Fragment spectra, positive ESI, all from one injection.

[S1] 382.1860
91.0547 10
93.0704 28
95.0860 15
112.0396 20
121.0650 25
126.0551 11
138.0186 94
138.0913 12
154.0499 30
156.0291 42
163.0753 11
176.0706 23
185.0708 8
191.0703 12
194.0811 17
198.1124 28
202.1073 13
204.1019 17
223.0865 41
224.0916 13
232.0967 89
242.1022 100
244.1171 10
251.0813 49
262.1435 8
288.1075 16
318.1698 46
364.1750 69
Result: Likely formula C19H27NO7 ([M+H]+, ion C19H28NO7+). (p = 0.97). Elutes at 11.1 min.
Annotated peaks: m/z 91.0547 C7H7+; m/z 93.0704 C7H9+; m/z 95.0860 C7H11+; m/z 112.0396 C5H6NO2+; m/z 121.0650 C8H9O+; m/z 126.0551 C6H8NO2+; m/z 138.0186 C6H4NO3+; m/z 138.0913 C8H12NO+; m/z 154.0499 C7H8NO3+; m/z 156.0291 C6H6NO4+; m/z 163.0753 C10H11O2+; m/z 176.0706 C10H10NO2+; m/z 191.0703 C11H11O3+; m/z 194.0811 C10H12NO3+; m/z 198.1124 C10H16NO3+; m/z 202.1073 C9H16NO4+; m/z 204.1019 C12H14NO2+; m/z 232.0967 C13H14NO3+; m/z 242.1022 C11H16NO5+; m/z 262.1435 C15H20NO3+; m/z 288.1075 C12H18NO7+ loss of C7H10; m/z 318.1698 C18H24NO4+ loss of CH2O2 + H2O; m/z 364.1750 C19H26NO6+ loss of H2O

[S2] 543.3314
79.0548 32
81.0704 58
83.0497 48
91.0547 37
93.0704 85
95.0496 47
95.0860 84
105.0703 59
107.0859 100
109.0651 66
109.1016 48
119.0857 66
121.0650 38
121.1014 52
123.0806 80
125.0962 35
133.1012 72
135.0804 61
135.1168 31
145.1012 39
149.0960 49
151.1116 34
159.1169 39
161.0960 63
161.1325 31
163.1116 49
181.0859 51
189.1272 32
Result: Composition C32H47O7+; not identified further. (p = 0.99). Elutes at 10.9 min.
Annotated peaks: m/z 79.0548 C6H7+; m/z 81.0704 C6H9+; m/z 83.0497 C5H7O+; m/z 91.0547 C7H7+; m/z 93.0704 C7H9+; m/z 95.0496 C6H7O+; m/z 95.0860 C7H11+; m/z 105.0703 C8H9+; m/z 107.0859 C8H11+; m/z 109.0651 C7H9O+; m/z 109.1016 C8H13+; m/z 119.0857 C9H11+; m/z 121.0650 C8H9O+; m/z 121.1014 C9H13+; m/z 123.0806 C8H11O+; m/z 125.0962 C8H13O+; m/z 133.1012 C10H13+; m/z 135.0804 C9H11O+; m/z 135.1168 C10H15+; m/z 145.1012 C11H13+; m/z 149.0960 C10H13O+; m/z 151.1116 C10H15O+; m/z 159.1169 C12H15+; m/z 161.0960 C11H13O+; m/z 161.1325 C12H17+; m/z 163.1116 C11H15O+; m/z 181.0859 C10H13O3+; m/z 189.1272 C13H17O+

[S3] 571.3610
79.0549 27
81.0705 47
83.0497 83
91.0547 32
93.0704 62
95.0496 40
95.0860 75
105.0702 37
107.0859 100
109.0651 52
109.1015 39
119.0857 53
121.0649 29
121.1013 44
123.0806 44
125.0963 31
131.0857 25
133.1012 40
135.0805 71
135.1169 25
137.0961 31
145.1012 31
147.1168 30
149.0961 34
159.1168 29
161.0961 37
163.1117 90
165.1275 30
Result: Likely formula C34H50O7 ([M+H]+, ion C34H51O7+). (p = 0.99). Elutes at 11.0 min.
Chance of each structure for C34H50O7 [M+H]+: carbenoxolone, CC1(C(=O)O)CCC2(C)CCC3(C)C(=CC(=O)C4C5(C)CCC(OC(=O)CCC(=O)O)C(C)(C)C5CCC43C)C2C1 (0.19); other (0.81)
Annotated peaks: m/z 79.0549 C6H7+; m/z 81.0705 C6H9+; m/z 83.0497 C5H7O+; m/z 91.0547 C7H7+; m/z 93.0704 C7H9+; m/z 95.0496 C6H7O+; m/z 95.0860 C7H11+; m/z 105.0702 C8H9+; m/z 107.0859 C8H11+; m/z 109.0651 C7H9O+; m/z 109.1015 C8H13+; m/z 119.0857 C9H11+; m/z 121.0649 C8H9O+; m/z 121.1013 C9H13+; m/z 123.0806 C8H11O+; m/z 125.0963 C8H13O+; m/z 131.0857 C10H11+; m/z 133.1012 C10H13+; m/z 135.0805 C9H11O+; m/z 135.1169 C10H15+; m/z 137.0961 C9H13O+; m/z 145.1012 C11H13+; m/z 147.1168 C11H15+; m/z 149.0961 C10H13O+; m/z 159.1168 C12H15+; m/z 161.0961 C11H13O+; m/z 163.1117 C11H15O+; m/z 165.1275 C11H17O+

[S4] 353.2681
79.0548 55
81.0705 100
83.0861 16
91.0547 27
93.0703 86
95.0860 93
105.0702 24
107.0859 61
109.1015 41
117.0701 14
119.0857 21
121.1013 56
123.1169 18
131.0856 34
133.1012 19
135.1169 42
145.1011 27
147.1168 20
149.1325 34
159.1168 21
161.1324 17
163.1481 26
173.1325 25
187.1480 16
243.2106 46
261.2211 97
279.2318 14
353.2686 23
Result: [M+H]+ of MG 18:3, C21H36O4. (p = 0.92). Elutes at 10.9 min.
Annotated peaks: m/z 79.0548 C6H7+; m/z 81.0705 C6H9+; m/z 83.0861 C6H11+; m/z 91.0547 C7H7+; m/z 93.0703 C7H9+; m/z 95.0860 C7H11+; m/z 105.0702 C8H9+; m/z 107.0859 C8H11+; m/z 109.1015 C8H13+; m/z 117.0701 C9H9+; m/z 119.0857 C9H11+; m/z 121.1013 C9H13+; m/z 123.1169 C9H15+; m/z 131.0856 C10H11+; m/z 133.1012 C10H13+; m/z 135.1169 C10H15+; m/z 145.1011 C11H13+; m/z 147.1168 C11H15+; m/z 149.1325 C11H17+; m/z 159.1168 C12H15+; m/z 161.1324 C12H17+; m/z 163.1481 C12H19+; m/z 173.1325 C13H17+; m/z 187.1480 C14H19+; m/z 243.2106 C18H27+; m/z 261.2211 C18H29O+ loss of C3H8O3; m/z 279.2318 C18H31O2+ loss of C3H6O2; m/z 353.2686 precursor

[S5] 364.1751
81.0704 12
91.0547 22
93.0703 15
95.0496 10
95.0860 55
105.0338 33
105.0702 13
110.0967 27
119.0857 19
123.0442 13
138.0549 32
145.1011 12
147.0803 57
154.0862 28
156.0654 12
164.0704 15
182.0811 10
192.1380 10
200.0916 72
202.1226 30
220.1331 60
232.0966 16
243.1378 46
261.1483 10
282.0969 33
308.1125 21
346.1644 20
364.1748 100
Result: Composition C19H26NO6+; not identified further. (p = 0.99). Elutes at 11.4 min.
Annotated peaks: m/z 81.0704 C6H9+; m/z 91.0547 C7H7+; m/z 93.0703 C7H9+; m/z 95.0496 C6H7O+; m/z 95.0860 C7H11+; m/z 105.0338 C7H5O+; m/z 105.0702 C8H9+; m/z 110.0967 C7H12N+; m/z 119.0857 C9H11+; m/z 123.0442 C7H7O2+; m/z 138.0549 C7H8NO2+; m/z 145.1011 C11H13+; m/z 147.0803 C10H11O+; m/z 154.0862 C8H12NO2+; m/z 156.0654 C7H10NO3+; m/z 164.0704 C9H10NO2+; m/z 182.0811 C9H12NO3+; m/z 192.1380 C12H18NO+; m/z 200.0916 C9H14NO4+; m/z 202.1226 C13H16NO+; m/z 220.1331 C13H18NO2+; m/z 232.0966 C13H14NO3+; m/z 243.1378 C16H19O2+; m/z 261.1483 C16H21O3+; m/z 282.0969 C13H16NO6+ loss of C6H10; m/z 308.1125 C15H18NO6+ loss of C4H8; m/z 364.1748 precursor

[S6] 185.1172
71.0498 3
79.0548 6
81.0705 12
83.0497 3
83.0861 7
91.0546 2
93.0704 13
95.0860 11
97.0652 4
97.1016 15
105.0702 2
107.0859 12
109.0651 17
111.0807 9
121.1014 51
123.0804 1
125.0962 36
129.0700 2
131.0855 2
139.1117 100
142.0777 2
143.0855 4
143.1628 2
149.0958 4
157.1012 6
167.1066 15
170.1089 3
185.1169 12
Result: Composition C10H17O3+; not identified further. (p = 1.00). Elutes at 10.9 min.
Annotated peaks: m/z 79.0548 C6H7+; m/z 81.0705 C6H9+; m/z 83.0861 C6H11+; m/z 93.0704 C7H9+ loss of C3H8O3; m/z 95.0860 C7H11+ loss of C3H6O3; m/z 97.0652 C6H9O+ loss of C4H8O2; m/z 97.1016 C7H13+ loss of C3H4O3; m/z 107.0859 C8H11+ loss of C2H6O3; m/z 109.0651 C7H9O+ loss of C3H8O2; m/z 111.0807 C7H11O+ loss of C3H6O2; m/z 121.1014 C9H13+ loss of CH2O2 + H2O; m/z 125.0962 C8H13O+ loss of C2H4O2; m/z 139.1117 C9H15O+ loss of CH2O2; m/z 167.1066 C10H15O2+ loss of H2O; m/z 185.1169 precursor

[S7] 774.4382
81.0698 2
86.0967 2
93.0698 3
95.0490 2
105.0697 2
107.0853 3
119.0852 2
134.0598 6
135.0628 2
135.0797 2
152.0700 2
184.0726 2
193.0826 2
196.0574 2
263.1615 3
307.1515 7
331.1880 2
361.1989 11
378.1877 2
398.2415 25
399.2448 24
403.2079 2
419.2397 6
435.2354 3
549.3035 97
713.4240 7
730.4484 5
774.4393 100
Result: Not annotated. Elutes at 11.0 min.

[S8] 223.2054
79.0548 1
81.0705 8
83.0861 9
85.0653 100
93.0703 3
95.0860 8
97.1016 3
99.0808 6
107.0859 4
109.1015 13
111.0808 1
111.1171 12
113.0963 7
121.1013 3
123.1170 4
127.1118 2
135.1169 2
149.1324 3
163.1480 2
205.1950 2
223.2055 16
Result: Composition C15H27O+; not identified further. (p = 1.00). Elutes at 11.1 min.
Annotated peaks: m/z 81.0705 C6H9+; m/z 83.0861 C6H11+; m/z 85.0653 C5H9O+; m/z 95.0860 C7H11+; m/z 99.0808 C6H11O+; m/z 109.1015 C8H13+; m/z 111.1171 C8H15+; m/z 113.0963 C7H13O+; m/z 123.1170 C9H15+; m/z 223.2055 precursor

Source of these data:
Source: Streptomyces scabies
Instrument: Q Exactive
Medium: OBA
Genotype: wild type
Extract: methanol
Study: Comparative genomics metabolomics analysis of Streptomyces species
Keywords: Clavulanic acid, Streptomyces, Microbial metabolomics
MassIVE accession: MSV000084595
